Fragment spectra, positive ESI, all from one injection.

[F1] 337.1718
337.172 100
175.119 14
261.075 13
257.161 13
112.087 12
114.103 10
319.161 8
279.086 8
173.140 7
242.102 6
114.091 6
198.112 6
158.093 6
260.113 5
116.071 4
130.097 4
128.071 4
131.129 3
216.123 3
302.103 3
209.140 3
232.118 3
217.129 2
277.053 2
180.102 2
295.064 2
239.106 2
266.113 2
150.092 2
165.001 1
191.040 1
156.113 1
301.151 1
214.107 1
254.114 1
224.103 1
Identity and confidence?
Ion C12H25N4O7+, likely [M+H]+ of C12H24N4O7; structure open. RT 0.7 min.
Structure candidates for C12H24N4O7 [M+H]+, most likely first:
  N2-Fructopyranosylarginine, N=C(N)NCCCC(NCC1(O)OCC(O)C(O)C1O)C(=O)O 0.17
  NC(N)=NCCCC(NC(C=O)C(O)C(O)C(O)CO)C(=O)O (in silico) 0.08
  NC(N)=NCCCC(NC1C(O)OC(CO)C(O)C1O)C(=O)O 0.07
  NC(N)=NCCCC(NCC(=O)C(O)C(O)C(O)CO)C(=O)O 0.06
  other 0.62
Assigned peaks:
  337.172: C12H25N4O7+ precursor
  319.161: C12H23N4O6+ (H2O lost)
  301.151: C12H21N4O5+ (2 H2O lost)
  266.113: C12H16N3O4+ (H9NO3 lost)
  260.113: C11H18NO6+ (CH7N3O lost)
  257.161: C11H21N4O3+ (CH4O4 lost)
  254.114: C11H16N3O4+ (CH9NO3 lost)
  242.102: C11H16NO5+ (CH9N3O2 lost)
  232.118: C10H18NO5+ (C2H7N3O2 lost)
  224.103: C10H14N3O3+ (C2H11NO4 lost)
  217.129: C8H17N4O3+ (C4H8O4 lost)
  216.123: C10H18NO4+ (C2H7N3O3 lost)
  214.107: C10H16NO4+ (C2H9N3O3 lost)
  209.140: C10H17N4O+ (C2H8O6 lost)
  198.112: C10H16NO3+ (C2H9N3O4 lost)
  191.040: C4H7N4O5+ (C8H18O2 lost)
  180.102: C10H14NO2+ (C2H11N3O5 lost)
  175.119: C6H15N4O2+ (C6H10O5 lost)
  173.140: C7H17N4O+ (C5H8O6 lost)
  158.093: C6H12N3O2+ (C6H13NO5 lost)
  156.113: C7H14N3O+ (C5H11NO6 lost)
  150.092: C9H12NO+ (C3H13N3O6 lost)
  131.129: C5H15N4+
  130.097: C5H12N3O+
  128.071: C6H10NO2+
  116.071: C5H10NO2+
  114.103: C5H12N3+
  114.091: C6H12NO+
  112.087: C5H10N3+

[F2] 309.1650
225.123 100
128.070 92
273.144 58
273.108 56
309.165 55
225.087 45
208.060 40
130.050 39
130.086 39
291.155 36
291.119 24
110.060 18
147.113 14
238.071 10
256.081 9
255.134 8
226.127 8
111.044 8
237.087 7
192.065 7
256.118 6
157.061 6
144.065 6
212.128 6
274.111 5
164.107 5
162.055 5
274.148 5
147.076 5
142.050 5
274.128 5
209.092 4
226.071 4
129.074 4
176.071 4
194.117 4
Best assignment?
Ion formula C12H25N2O7+; adduct and structure open. RT 0.9 min.
Assigned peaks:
  309.165: C12H25N2O7+ precursor
  291.155: C12H23N2O6+ (H2O lost)
  274.128: C12H20NO6+ (H2O + NH3 lost)
  273.144: C12H21N2O5+ (2 H2O lost)
  256.118: C12H18NO5+ (2 H2O + NH3 lost)
  255.134: C12H19N2O4+ (3 H2O lost)
  225.123: C11H17N2O3+ (CH8O4 lost)
  225.087: C10H13N2O4+ (C2H12O3 lost)
  212.128: C11H18NO3+ (CH7NO4 lost)
  209.092: C10H13N2O3+ (C2H12O4 lost)
  192.065: C10H10NO3+ (C2H15NO4 lost)
  164.107: C10H14NO+ (C2H11NO6 lost)
  162.055: C9H8NO2+ (C3H17NO5 lost)
  157.061: C6H9N2O3+ (C6H16O4 lost)
  147.113: C6H15N2O2+ (C6H10O5 lost)
  147.076: C5H11N2O3+ (C7H14O4 lost)
  144.065: C6H10NO3+ (C6H15NO4 lost)
  142.050: C6H8NO3+ (C6H17NO4 lost)
  130.086: C6H12NO2+ (C6H13NO5 lost)
  130.050: C5H8NO3+ (C7H17NO4 lost)
  128.070: C6H10NO2+ (C6H15NO5 lost)
  111.044: C6H7O2+ (C6H18N2O5 lost)
  110.060: C6H8NO+ (C6H17NO6 lost)

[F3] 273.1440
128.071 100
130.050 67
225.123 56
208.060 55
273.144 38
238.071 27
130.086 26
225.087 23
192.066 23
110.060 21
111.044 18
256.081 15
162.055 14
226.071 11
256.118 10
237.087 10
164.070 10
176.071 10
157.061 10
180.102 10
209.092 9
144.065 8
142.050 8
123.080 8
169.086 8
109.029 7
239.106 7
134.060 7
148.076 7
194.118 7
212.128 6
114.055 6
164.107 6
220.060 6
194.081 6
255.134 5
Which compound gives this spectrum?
Ion formula C12H21N2O5+; adduct and structure open. RT 1.0 min.
Assigned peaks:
  273.144: C12H21N2O5+ precursor
  256.118: C12H18NO5+ (NH3 lost)
  255.134: C12H19N2O4+ (H2O lost)
  225.123: C11H17N2O3+ (CH4O2 lost)
  225.087: C10H13N2O4+ (C2H8O lost)
  212.128: C11H18NO3+ (CH3NO2 lost)
  209.092: C10H13N2O3+ (C2H8O2 lost)
  194.118: C11H16NO2+ (CH5NO3 lost)
  194.081: C10H12NO3+ (C2H9NO2 lost)
  192.066: C10H10NO3+ (C2H11NO2 lost)
  180.102: C10H14NO2+ (C2H7NO3 lost)
  176.071: C10H10NO2+ (C2H11NO3 lost)
  169.086: C9H13O3+ (C3H8N2O2 lost)
  164.107: C10H14NO+ (C2H7NO4 lost)
  164.070: C9H10NO2+ (C3H11NO3 lost)
  162.055: C9H8NO2+ (C3H13NO3 lost)
  157.061: C6H9N2O3+ (C6H12O2 lost)
  148.076: C9H10NO+ (C3H11NO4 lost)
  144.065: C6H10NO3+ (C6H11NO2 lost)
  142.050: C6H8NO3+ (C6H13NO2 lost)
  134.060: C8H8NO+ (C4H13NO4 lost)
  130.086: C6H12NO2+ (C6H9NO3 lost)
  130.050: C5H8NO3+ (C7H13NO2 lost)
  128.071: C6H10NO2+ (C6H11NO3 lost)
  123.080: C8H11O+ (C4H10N2O4 lost)
  114.055: C5H8NO2+ (C7H13NO3 lost)
  111.044: C6H7O2+ (C6H14N2O3 lost)
  110.060: C6H8NO+ (C6H13NO4 lost)
  109.029: C6H5O2+ (C6H16N2O3 lost)

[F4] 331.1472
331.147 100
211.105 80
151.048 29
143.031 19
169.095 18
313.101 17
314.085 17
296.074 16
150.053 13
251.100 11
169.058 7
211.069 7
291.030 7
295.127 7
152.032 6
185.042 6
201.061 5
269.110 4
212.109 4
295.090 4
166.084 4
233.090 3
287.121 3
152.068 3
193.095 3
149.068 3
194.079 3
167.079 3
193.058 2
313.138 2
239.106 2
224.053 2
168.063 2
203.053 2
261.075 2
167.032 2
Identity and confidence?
Ion C12H24N2NaO7+, likely [M+Na]+ of C12H24N2O7; structure open. Another ion of the same compound would help confirm this. RT 0.8 min.
Assigned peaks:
  331.147: C12H24N2NaO7+ precursor
  269.110: C10H18N2NaO5+ (C2H6O2 lost)
  211.105: C8H16N2NaO3+ (C4H8O4 lost)
  211.069: C7H12N2NaO4+ (C5H12O3 lost)
  185.042: C6H10NaO5+ (C6H14N2O2 lost)
  169.095: C6H14N2NaO2+ (C6H10O5 lost)
  169.058: C5H10N2NaO3+ (C7H14O4 lost)
  166.084: C7H13NNaO2+ (C5H11NO5 lost)
  152.032: C5H7NNaO3+ (C7H17NO4 lost)
  151.048: C5H8N2NaO2+ (C7H16O5 lost)
  150.053: C6H9NNaO2+ (C6H15NO5 lost)
  143.031: C4H8NaO4+ (C8H16N2O3 lost)

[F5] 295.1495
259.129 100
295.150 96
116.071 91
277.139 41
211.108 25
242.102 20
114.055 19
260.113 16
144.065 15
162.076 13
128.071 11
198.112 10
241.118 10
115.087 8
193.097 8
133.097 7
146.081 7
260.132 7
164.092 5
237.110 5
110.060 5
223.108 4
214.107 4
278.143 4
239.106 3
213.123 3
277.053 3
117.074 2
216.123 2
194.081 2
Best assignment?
Ion C11H23N2O7+, likely [M+H]+ of C11H22N2O7; structure open. RT 0.6 min.
Structure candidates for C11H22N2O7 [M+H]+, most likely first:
  NCCCC(NCC(=O)C(O)C(O)C(O)CO)C(=O)O 0.15
  NC(CCCNCC(=O)C(O)C(O)C(O)CO)C(=O)O (in silico) 0.12
  NC(CCCNCC1(O)OCC(O)C(O)C1O)C(=O)O 0.04
  other 0.69
Assigned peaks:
  295.150: C11H23N2O7+ precursor
  277.139: C11H21N2O6+ (H2O lost)
  260.113: C11H18NO6+ (H2O + NH3 lost)
  259.129: C11H19N2O5+ (2 H2O lost)
  242.102: C11H16NO5+ (2 H2O + NH3 lost)
  241.118: C11H17N2O4+ (3 H2O lost)
  223.108: C11H15N2O3+ (H8O4 lost)
  211.108: C10H15N2O3+ (CH8O4 lost)
  198.112: C10H16NO3+ (CH7NO4 lost)
  193.097: C10H13N2O2+ (CH10O5 lost)
  164.092: C6H14NO4+ (C5H9NO3 lost)
  162.076: C6H12NO4+ (C5H11NO3 lost)
  146.081: C6H12NO3+ (C5H11NO4 lost)
  144.065: C6H10NO3+ (C5H13NO4 lost)
  133.097: C5H13N2O2+ (C6H10O5 lost)
  128.071: C6H10NO2+ (C5H13NO5 lost)
  116.071: C5H10NO2+ (C6H13NO5 lost)
  115.087: C5H11N2O+ (C6H12O6 lost)
  114.055: C5H8NO2+ (C6H15NO5 lost)
  110.060: C6H8NO+ (C5H15NO6 lost)

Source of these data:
Species: Mus musculus
Mass spectrometer: Q Exactive
Study design: Primary mouse neuronal cultures were fractionated by C18 reversed-phase chromatography and the collected fractions analysed by untargeted LC-MS/MS.
Run details: material: primary neuronal culture; extract: methanol-water (1:1), C18 fractions; method: Q Exactive, C18 reverse phase, ESI positive, data-dependent MS/MS
Data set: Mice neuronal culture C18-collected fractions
Tags: Mice neuronal cultures
